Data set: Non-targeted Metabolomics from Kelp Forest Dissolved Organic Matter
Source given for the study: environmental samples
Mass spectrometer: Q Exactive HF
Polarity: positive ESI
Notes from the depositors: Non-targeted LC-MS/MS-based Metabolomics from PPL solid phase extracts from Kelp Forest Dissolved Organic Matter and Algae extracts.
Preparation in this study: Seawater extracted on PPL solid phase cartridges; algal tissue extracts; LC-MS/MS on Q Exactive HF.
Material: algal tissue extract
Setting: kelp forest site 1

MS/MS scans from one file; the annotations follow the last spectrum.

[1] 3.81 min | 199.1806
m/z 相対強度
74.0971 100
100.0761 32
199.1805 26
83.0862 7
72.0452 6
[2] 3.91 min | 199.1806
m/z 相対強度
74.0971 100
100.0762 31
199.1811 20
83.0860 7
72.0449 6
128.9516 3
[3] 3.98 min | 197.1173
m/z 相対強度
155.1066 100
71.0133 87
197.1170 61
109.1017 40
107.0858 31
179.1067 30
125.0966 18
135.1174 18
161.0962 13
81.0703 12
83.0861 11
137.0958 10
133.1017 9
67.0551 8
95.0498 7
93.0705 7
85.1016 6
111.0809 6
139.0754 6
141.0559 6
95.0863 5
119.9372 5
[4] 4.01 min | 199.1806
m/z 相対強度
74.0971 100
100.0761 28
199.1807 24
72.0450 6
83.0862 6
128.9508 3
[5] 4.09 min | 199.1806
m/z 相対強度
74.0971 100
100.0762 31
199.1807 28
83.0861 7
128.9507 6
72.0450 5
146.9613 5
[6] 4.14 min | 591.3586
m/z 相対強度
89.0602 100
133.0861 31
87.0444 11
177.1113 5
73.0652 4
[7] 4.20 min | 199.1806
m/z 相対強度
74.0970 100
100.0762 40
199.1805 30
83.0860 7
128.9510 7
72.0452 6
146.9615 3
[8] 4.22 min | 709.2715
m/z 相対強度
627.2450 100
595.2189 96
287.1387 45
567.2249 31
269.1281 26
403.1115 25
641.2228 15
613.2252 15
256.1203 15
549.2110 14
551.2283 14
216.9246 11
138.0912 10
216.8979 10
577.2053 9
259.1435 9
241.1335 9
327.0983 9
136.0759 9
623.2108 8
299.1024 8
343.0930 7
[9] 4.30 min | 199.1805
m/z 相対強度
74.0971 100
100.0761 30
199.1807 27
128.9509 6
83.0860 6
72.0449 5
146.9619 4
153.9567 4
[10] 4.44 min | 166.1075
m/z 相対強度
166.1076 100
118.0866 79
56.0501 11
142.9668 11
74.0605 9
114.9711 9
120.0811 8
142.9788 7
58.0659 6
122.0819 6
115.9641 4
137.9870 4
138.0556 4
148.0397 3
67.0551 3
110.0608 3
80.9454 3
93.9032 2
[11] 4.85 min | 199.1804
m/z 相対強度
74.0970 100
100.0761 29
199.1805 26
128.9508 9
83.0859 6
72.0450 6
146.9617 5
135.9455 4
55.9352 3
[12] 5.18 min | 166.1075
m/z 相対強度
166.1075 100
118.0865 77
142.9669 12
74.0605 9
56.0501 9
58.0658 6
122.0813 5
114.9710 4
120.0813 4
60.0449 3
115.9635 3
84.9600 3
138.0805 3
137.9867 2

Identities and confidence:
1 (199.1806): Ion C11H23N2O+, likely [M+H]+ of C11H22N2O; structure open. Class: Organic carbonic acids and derivatives.
Candidates for C11H22N2O [M+H]+, with the chance of each: 3-cyclohexyl-1,1-diethylurea, CCN(CC)C(=O)NC1CCCCC1: 0.20; something else: 0.80
2 (199.1806): Ion C11H23N2O+, likely [M+H]+ of C11H22N2O; structure open.
Candidates for C11H22N2O [M+H]+, with the chance of each: 3-cyclohexyl-1,1-diethylurea, CCN(CC)C(=O)NC1CCCCC1: 0.20; something else: 0.80
3 (197.1173): Composition C11H17O3+; not identified further.
4 (199.1806): Ion C11H23N2O+, likely [M+H]+ of C11H22N2O; structure open.
Candidates for C11H22N2O [M+H]+, with the chance of each: 3-cyclohexyl-1,1-diethylurea, CCN(CC)C(=O)NC1CCCCC1: 0.20; something else: 0.80
5 (199.1806): Ion C11H23N2O+, likely [M+H]+ of C11H22N2O; structure open.
Candidates for C11H22N2O [M+H]+, with the chance of each: 3-cyclohexyl-1,1-diethylurea, CCN(CC)C(=O)NC1CCCCC1: 0.20; something else: 0.80
6 (591.3586): Best structure, with high confidence: HO-PEG13-OH, OCCOCCOCCOCCOCCOCCOCCOCCOCCOCCOCCOCCOCCO (C26H54O14, [M+H]+).
Candidates for C26H54O14 [M+H]+, with the chance of each: HO-PEG13-OH, OCCOCCOCCOCCOCCOCCOCCOCCOCCOCCOCCOCCOCCO: 0.97; something else: 0.03
7 (199.1806): Ion C11H23N2O+, likely [M+H]+ of C11H22N2O; structure open. Class: Organic carbonic acids and derivatives.
Candidates for C11H22N2O [M+H]+, with the chance of each: 3-cyclohexyl-1,1-diethylurea, CCN(CC)C(=O)NC1CCCCC1: 0.20; something else: 0.80
8 (709.2715): No confident match or formula.
9 (199.1805): Ion C11H23N2O+, likely [M+H]+ of C11H22N2O; structure open. Class: Organic carbonic acids and derivatives.
Candidates for C11H22N2O [M+H]+, with the chance of each: 3-cyclohexyl-1,1-diethylurea, CCN(CC)C(=O)NC1CCCCC1: 0.20; something else: 0.80
10 (166.1075): Composition C6H16NO4+; not identified further.
Candidates for C6H15NO4 [M+H]+, with the chance of each: 2-hydroxy-N,N-bis(2-hydroxyethyl)ethanamine oxide, [O-][N+](CCO)(CCO)CCO: 0.45; something else: 0.55
11 (199.1804): Fragments: 100.0761 C5H10NO+, 74.0970 C4H12N+. Ion C11H23N2O+, likely [M+H]+ of C11H22N2O; structure open.
Candidates for C11H22N2O [M+H]+, with the chance of each: 3-cyclohexyl-1,1-diethylurea, CCN(CC)C(=O)NC1CCCCC1: 0.20; something else: 0.80
12 (166.1075): Fragments: 122.0813 C4H12NO3+, 118.0865 C5H12NO2+, 74.0605 C3H8NO+, 58.0658 C3H8N+, 56.0501 C3H6N+. Composition C6H16NO4+; not identified further.
Candidates for C6H15NO4 [M+H]+, with the chance of each: 2-hydroxy-N,N-bis(2-hydroxyethyl)ethanamine oxide, [O-][N+](CCO)(CCO)CCO: 0.45; something else: 0.55
